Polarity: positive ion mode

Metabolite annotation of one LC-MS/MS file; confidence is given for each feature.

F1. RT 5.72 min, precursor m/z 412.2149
67.0547	3
76.0218	13	C2H6NS+
79.0546	2
81.0703	3
85.0284	3
90.9768	2
91.0545	9	C7H7+
95.0857	4
105.0702	9	C8H9+
107.0856	3
118.0322	9	C4H8NOS+
119.0858	9	C9H11+
121.1013	4
122.0271	100	C3H8NO2S+
123.1165	3
130.0500	8	C5H8NO3+
133.1013	8	C10H13+
135.1170	2
146.0269	11	C5H8NO2S+
147.1168	2
161.1327	2
164.0380	35	C5H10NO3S+
165.0912	2
189.1635	14	C14H21+
Call: Ion C21H34NO5S+, likely [M+H]+ of C21H33NO5S; structure open. Estimated probability 0.93.
Structure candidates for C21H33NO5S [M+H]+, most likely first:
- CCCCCCCC=CC=CC=CC(CC(=O)O)SCC(NC(C)=O)C(=O)O (in silico), p=0.14
- CCCCCC=CC=CC=CC(CCCC(=O)O)SCC(NC(C)=O)C(=O)O (in silico), p=0.03
- none of these, p=0.83

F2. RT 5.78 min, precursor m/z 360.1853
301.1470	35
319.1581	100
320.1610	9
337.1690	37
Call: Unassigned.

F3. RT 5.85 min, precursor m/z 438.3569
67.0546	22	C5H7+
69.0703	8	C5H9+
70.0657	12
71.0493	7	C4H7O+
79.0545	11	C6H7+
81.0701	27	C6H9+
85.0285	26	C4H5O2+
90.9769	9
93.0699	10	C7H9+
95.0857	37	C7H11+
105.0698	9	C8H9+
109.1017	9	C8H13+
112.9999	7
113.0960	40	C7H13O+
115.0866	10
116.0707	24
119.0857	24	C9H11+
121.1013	9	C9H13+
123.1164	7	C9H15+
133.1017	11	C10H13+
135.1173	10	C10H15+
140.0681	25
147.1176	7	C11H15+
149.1325	7	C11H17+
158.0928	52
161.1328	8	C12H17+
175.1189	25
187.1486	13	C14H19+
213.1631	6	C16H21+
217.1950	11	C16H25+
239.1804	9	C18H23+
349.2888	59	C26H37+
367.3000	100	C26H39O+
368.3046	7
385.3102	36	C26H41O2+
420.3217	7
Call: Ion formula C26H48NO4+; adduct and structure open. Estimated probability 0.92.

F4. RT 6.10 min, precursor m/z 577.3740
57.0703	4
69.0703	5	C5H9+
71.0860	5	C5H11+
81.0702	10	C6H9+
85.0286	4
86.0972	2
95.0129	4
95.0857	14	C7H11+
97.0650	49	C6H9O+
103.0388	2
104.1070	4
109.0649	42	C7H9O+
109.1018	5	C8H13+
113.0236	3
123.0095	3
135.1166	3
141.0184	100	C6H5O4+
147.1173	4	C11H15+
149.0963	3
149.1326	3
159.0291	10	C6H7O5+
159.1167	4	C12H15+
161.1327	4
173.1326	3
185.1327	3
198.9755	3
203.1433	9	C14H19O+
213.1635	3
227.1803	3
257.1895	18	C18H25O+
271.2060	11	C19H27O+
365.3208	14	C27H41+
383.3315	80	C27H43O+
384.3353	13
401.3426	38	C27H45O2+
402.3453	4
Call: Ion C33H53O8+, likely [M+H]+ of C33H52O8; structure open. Likely class: Steroids and steroid derivatives. Estimated probability 0.91.

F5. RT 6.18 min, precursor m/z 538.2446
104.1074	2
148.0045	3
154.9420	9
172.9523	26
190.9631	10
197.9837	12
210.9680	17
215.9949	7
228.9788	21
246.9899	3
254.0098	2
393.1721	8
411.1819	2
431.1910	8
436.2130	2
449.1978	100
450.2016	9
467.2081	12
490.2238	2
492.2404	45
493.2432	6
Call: Not annotated.

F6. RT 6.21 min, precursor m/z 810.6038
70.0655	3
86.0965	17	C5H12N+
104.1071	14	C5H14NO+
124.9997	4	C2H6O4P+
129.1023	3
184.0735	100	C5H15NO4P+
185.0768	3
Call: Level 3: PC 38:4 | C46H84NO8P | [M+H]+. Sum composition; the individual chains are not resolved.

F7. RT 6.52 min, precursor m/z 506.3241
57.0705	3
62.0605	37	C2H8NO+
67.0547	11	C5H7+
69.0704	10	C5H9+
71.0861	2
81.0700	18	C6H9+
83.0860	4
90.9766	4
93.0701	9	C7H9+
95.0856	21	C7H11+
97.1012	5	C7H13+
105.0702	2
107.0858	5	C8H11+
109.1015	13	C8H13+
121.1012	9	C9H13+
123.1170	4	C9H15+
135.1174	8	C10H15+
140.0682	5
155.0109	5	C3H8O5P+
173.0217	3
195.0032	14
216.0631	3
313.2728	4
334.3104	9	C22H40NO+
355.8120	2
365.3053	100	C23H41O3+
366.3090	13
456.8405	3
471.7031	2
489.2522	3
Call: lysophosphatidylethanolamine; LPE 20:2; C25H48NO7P; [M+H]+. Double-bond position and branching are not determined.

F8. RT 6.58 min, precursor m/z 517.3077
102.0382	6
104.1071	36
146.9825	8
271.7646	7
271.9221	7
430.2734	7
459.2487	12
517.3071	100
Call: Not annotated.

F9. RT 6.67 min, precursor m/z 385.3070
57.0704	4
71.0858	7
83.0606	9	C4H7N2+
84.0446	25	C4H6NO+
95.0856	5	C7H11+
101.0709	7	C4H9N2O+
129.0660	42	C5H9N2O2+
130.0499	100	C5H8NO3+
147.0766	28	C5H11N2O3+
256.2639	6	C16H34NO+
264.2697	6
367.1962	4
Call: Neutral formula C21H40N2O4 ([M+H]+); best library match Gln-C16:0, SMILES CCCCCCCCCCCCCCCC(=O)NC(CCC(N)=O)C(=O)O. Chain isomers are possible.

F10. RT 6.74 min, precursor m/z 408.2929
57.0703	3
67.0546	6	C5H7+
69.0702	25	C5H9+
76.0221	3
79.0544	5	C6H7+
81.0701	100	C6H9+
83.0859	6	C6H11+
90.9767	14
93.0698	23	C7H9+
95.0856	57	C7H11+
97.1013	4	C7H13+
107.0854	35	C8H11+
109.1013	41	C8H13+
119.0160	15	C4H7O2S+
119.0852	3
121.1012	37	C9H13+
123.1171	24	C9H15+
133.1010	5	C10H13+
135.1171	18	C10H15+
136.0428	80	C4H10NO2S+
137.1325	6	C10H17+
139.8508	3
149.1327	37	C11H17+
161.1321	4
163.1483	6	C12H19+
175.1482	4
189.1630	5	C14H21+
217.1956	4
295.9216	4
Call: Ion C24H42NO2S+, likely [M+H]+ of C24H41NO2S; structure open. Likely class: Prenol lipids. Estimated probability 0.98.
Structure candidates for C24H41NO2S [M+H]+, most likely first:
- COC(=O)C(N)CSCC=C(C)CCC=C(C)CCC=C(C)CCC=C(C)C, p=0.37
- COC(=O)C(CS)NCC=C(C)CCC=C(C)CCC=C(C)CCC=C(C)C, p=0.04
- COC(=O)C(N)CSC(C=C(C)CCC=C(C)C)CC=C(C)CCC=C(C)C, p=0.03
- none of these, p=0.56

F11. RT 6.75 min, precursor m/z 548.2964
57.0704	15	C4H9+
71.0859	13	C5H11+
81.0702	6	C6H9+
83.0859	2
85.1011	10	C6H13+
86.0965	15	C5H12N+
95.0858	9	C7H11+
97.1015	6	C7H13+
104.1070	47	C5H14NO+
109.1013	6	C8H13+
110.0213	8	C3H5NNaO2+
120.9662	35
124.9997	2
146.9819	15	C2H5NaO4P+
176.9928	10	C3H7NaO5P+
184.0734	49
189.9879	5	C3H6NNaO5P+
195.0032	18	C3H9NaO6P+
207.9984	58	C3H8NNaO6P+
341.3053	80	C21H41O3+
342.3089	8
381.2978	6	C21H42NaO4+
443.2541	37	C21H41NaO6P+
444.2593	7
461.2643	100	C21H43NaO7P+
462.2668	11
488.2839	3
548.2957	39	precursor
Call: Ion formula C24H48NNaO9P+; adduct and structure open. Likely class: Glycerophospholipids. Estimated probability 0.93.

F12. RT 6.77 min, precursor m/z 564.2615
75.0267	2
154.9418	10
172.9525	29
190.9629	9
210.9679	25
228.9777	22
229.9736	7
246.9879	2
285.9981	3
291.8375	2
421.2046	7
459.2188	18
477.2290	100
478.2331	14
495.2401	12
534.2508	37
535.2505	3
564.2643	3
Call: No annotation.

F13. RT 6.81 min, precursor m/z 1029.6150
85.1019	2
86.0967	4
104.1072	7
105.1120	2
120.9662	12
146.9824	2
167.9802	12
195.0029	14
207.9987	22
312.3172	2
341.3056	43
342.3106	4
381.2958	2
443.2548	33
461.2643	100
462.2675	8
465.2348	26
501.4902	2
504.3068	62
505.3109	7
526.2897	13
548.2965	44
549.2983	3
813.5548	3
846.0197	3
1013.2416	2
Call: No confident match or formula.

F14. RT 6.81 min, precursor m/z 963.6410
57.0704	3
62.0605	22	C2H8NO+
71.0859	4
85.1013	3
95.0857	3
155.0106	6	C3H8O5P+
216.0635	3
310.3100	7	C20H40NO+
341.3056	100	C21H41O3+
342.3089	10
421.2715	6
464.3141	20	C23H47NO6P+
465.3173	2
482.3244	23	C23H49NO7P+
Call: Ion formula C46H97N2O14P2+; adduct and structure open. Likely class: Glycerophospholipids. Estimated probability 0.96.

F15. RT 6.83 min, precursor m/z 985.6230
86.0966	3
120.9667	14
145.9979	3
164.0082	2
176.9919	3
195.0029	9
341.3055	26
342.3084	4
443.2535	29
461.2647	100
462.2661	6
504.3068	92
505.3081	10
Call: Ion formula C46H96N2NaO14P2+; adduct and structure open. Likely class: Glycerophospholipids. Estimated probability 0.97.

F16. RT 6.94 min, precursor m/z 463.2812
59.0496	12	C3H7O+
67.0546	8	C5H7+
69.0703	12	C5H9+
81.0700	24	C6H9+
83.0858	7	C6H11+
89.0597	14	C4H9O2+
90.9768	9
95.0856	27	C7H11+
98.9843	30	H4O4P+
99.0442	6	C5H7O2+
117.0909	8	C6H13O2+
127.0153	10	C2H8O4P+
133.0862	6	C6H13O3+
133.9261	5
140.0683	48
147.8793	7
155.0103	63	C3H8O5P+
171.9860	6
177.1125	7	C8H17O4+
183.0415	100	C5H12O5P+
201.0530	12	C5H14O6P+
325.0988	7
337.2734	88	C21H37O3+
349.9622	7
365.4373	7
367.8956	6
384.8229	7
Call: Ion C23H44O7P+, likely [M+H]+ of C23H43O7P; structure open. Likely class: Glycerophospholipids. Estimated probability 0.91.
Structure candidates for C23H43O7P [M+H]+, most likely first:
- CCCCCC=CCC=CCCCCCCCC(=O)OCC(O)COP(=O)(O)OCC, p=0.50
- CCCCCC=CCC=CCCCCCCCC(=O)OC(CO)COP(=O)(O)OCC (in silico), p=0.03
- none of these, p=0.47

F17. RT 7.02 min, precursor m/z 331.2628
55.0546	9	C4H7+
57.0705	42	C4H9+
58.0657	10
67.0547	37	C5H7+
69.0704	13	C5H9+
71.0860	32	C5H11+
79.0545	9	C6H7+
81.0701	40	C6H9+
83.0859	28	C6H11+
85.1013	17	C6H13+
91.0543	100	C7H7+
93.0699	29	C7H9+
95.0857	45	C7H11+
104.1069	10
105.0699	53	C8H9+
107.0859	9	C8H11+
109.1013	31	C8H13+
117.0702	9	C9H9+
119.0856	47	C9H11+
130.1512	9
131.0857	40	C10H11+
133.1013	31	C10H13+
145.1013	9	C11H13+
149.0598	33	C9H9O2+
173.1316	8	C13H17+
175.1117	9	C12H15O+
183.1167	14
184.0735	12
215.1802	12	C16H23+
240.1004	13
240.2688	17
256.0022	11
308.8716	9
310.0154	8
314.0294	13
331.2638	77	precursor
Call: Ion formula C22H35O2+; adduct and structure open. Estimated probability 1.00.

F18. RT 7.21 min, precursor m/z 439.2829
57.0342	3
57.0705	21	C4H9+
69.9997	3
71.0859	15	C5H11+
83.0855	3
85.1013	18	C6H13+
89.0599	14	C4H9O2+
90.9768	16
91.9429	3
95.0855	5	C7H11+
98.9843	18	H4O4P+
113.0002	4	CH6O4P+
127.0155	7	C2H8O4P+
133.0860	6	C6H13O3+
155.0103	46	C3H8O5P+
181.9370	4
183.0417	100	C5H12O5P+
207.7759	3
239.1496	4
313.2730	59	C19H37O3+
Call: Ion C21H44O7P+, likely [M+H]+ of C21H43O7P; structure open. Estimated probability 0.90.
Structure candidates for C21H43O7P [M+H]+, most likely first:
- CCCCCCCCCCCCCCCC(=O)OCC(O)COP(=O)(O)OCC, p=0.44
- CCCCCCCCCCCCCCCC(=O)OCC(O)COP(=O)(OC)OC, p=0.16
- none of these, p=0.40
